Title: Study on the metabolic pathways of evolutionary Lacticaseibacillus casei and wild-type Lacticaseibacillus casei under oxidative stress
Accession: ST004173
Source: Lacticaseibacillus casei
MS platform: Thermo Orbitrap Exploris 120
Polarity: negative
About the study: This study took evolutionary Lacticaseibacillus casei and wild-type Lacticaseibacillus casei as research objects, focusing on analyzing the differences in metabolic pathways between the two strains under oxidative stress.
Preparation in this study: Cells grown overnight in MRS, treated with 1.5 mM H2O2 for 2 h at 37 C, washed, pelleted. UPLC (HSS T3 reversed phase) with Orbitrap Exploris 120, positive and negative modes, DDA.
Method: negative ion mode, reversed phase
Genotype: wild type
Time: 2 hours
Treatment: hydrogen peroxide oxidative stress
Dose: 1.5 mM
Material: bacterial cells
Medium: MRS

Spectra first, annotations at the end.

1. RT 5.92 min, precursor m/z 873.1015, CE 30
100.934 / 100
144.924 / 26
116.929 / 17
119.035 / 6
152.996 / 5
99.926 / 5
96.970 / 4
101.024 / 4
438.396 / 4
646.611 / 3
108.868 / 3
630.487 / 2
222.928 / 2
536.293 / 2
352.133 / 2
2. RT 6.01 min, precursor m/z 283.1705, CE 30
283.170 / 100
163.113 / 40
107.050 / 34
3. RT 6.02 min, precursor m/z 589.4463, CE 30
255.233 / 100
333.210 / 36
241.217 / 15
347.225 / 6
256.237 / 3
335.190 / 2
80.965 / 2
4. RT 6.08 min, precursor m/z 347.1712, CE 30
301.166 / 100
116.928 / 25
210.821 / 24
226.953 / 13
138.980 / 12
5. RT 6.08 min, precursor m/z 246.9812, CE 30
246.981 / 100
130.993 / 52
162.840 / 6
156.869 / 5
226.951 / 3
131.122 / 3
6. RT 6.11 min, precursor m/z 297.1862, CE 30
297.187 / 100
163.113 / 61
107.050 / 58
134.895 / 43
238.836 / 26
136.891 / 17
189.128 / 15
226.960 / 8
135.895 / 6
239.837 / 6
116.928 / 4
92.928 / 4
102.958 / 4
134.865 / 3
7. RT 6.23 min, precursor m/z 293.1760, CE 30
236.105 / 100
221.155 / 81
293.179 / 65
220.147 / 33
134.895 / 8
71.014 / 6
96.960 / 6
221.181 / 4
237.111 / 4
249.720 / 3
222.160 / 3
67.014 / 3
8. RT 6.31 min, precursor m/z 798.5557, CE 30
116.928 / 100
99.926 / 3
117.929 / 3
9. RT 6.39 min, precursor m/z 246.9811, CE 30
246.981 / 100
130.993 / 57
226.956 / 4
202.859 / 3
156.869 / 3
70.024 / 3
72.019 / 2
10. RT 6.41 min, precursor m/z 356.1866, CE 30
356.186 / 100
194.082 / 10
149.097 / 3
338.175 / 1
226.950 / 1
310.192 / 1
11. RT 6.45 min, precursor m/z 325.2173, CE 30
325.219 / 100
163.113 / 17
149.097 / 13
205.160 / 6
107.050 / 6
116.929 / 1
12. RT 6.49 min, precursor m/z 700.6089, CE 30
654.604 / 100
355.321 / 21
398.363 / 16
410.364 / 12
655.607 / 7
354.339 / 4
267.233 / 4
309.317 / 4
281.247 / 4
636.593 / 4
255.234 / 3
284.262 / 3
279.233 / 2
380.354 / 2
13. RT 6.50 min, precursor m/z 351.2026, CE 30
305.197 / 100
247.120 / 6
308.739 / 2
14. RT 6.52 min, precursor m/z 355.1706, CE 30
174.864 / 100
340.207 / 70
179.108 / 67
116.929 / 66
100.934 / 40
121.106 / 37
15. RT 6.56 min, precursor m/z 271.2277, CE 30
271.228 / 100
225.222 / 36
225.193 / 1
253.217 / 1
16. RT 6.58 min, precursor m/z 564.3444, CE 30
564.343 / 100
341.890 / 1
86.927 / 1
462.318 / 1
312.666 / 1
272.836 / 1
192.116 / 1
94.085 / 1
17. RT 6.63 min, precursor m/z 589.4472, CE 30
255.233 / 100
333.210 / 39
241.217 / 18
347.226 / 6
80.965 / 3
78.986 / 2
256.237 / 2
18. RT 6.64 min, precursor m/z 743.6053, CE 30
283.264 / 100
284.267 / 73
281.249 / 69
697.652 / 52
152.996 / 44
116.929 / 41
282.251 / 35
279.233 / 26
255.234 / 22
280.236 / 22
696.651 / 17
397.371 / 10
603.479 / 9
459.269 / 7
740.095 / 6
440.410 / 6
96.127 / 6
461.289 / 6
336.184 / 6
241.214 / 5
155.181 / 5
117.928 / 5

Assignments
1 (873.1015): No confident match or formula.
2 (283.1705): Likely formula C19H24O2 ([M-H]-, ion C19H23O2-). Likely class: Benzene and substituted derivatives.
Chance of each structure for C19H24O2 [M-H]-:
  Cc1ccc(O)c(Cc2cc(C)cc(C(C)(C)C)c2O)c1: 0.47
  something else: 0.53
Peak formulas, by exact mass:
  283.170 precursor
  163.113 C11H15O-
  107.050 C7H7O-
3 (589.4463): Unassigned.
4 (347.1712): Ion formula C16H27O8-; adduct and structure open.
Peak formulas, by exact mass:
  301.166 C15H25O6-
5 (246.9812): No confident match or formula.
6 (297.1862): Likely formula C20H26O2 ([M-H]-, ion C20H25O2-). Likely class: Benzene and substituted derivatives. (p = 0.96).
Peak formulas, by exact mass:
  297.187 precursor
  189.128 C13H17O-
  163.113 C11H15O-
  107.050 C7H7O-
7 (293.1760): Not annotated.
8 (798.5557): No confident match or formula.
9 (246.9811): No annotation.
10 (356.1866): Likely formula C21H27NO4 ([M-H]-, ion C21H26NO4-). Likely class: Benzene and substituted derivatives.
Peak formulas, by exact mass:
  356.186 precursor
  338.175 C21H24NO3-
  194.082 C10H12NO3-
  149.097 C10H13O-
11 (325.2173): Ion formula C22H29O2-; adduct and structure open. Likely class: Benzene and substituted derivatives. Possibly formed in the source. (p = 1.00).
Peak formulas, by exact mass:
  325.219 precursor
  205.160 C14H21O-
  163.113 C11H15O-
  149.097 C10H13O-
  107.050 C7H7O-
12 (700.6089): Ion formula C41H82NO7-; adduct and structure open. Likely class: Sphingolipids.
Peak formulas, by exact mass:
  654.604 C40H80NO5-
  410.364 C25H48NO3-
  398.363 C24H48NO3-
  355.321 C22H43O3-
13 (351.2026): Ion formula C16H31O8-; adduct and structure open. (p = 0.99).
Peak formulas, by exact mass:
  305.197 C15H29O6-
14 (355.1706): Unassigned.
15 (271.2277): Ion formula C16H31O3-; adduct and structure open. Likely class: Fatty Acyls.
Peak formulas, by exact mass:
  271.228 precursor
  225.222 C15H29O-
16 (564.3444): No confident match or formula.
17 (589.4472): No annotation.
18 (743.6053): Not annotated.
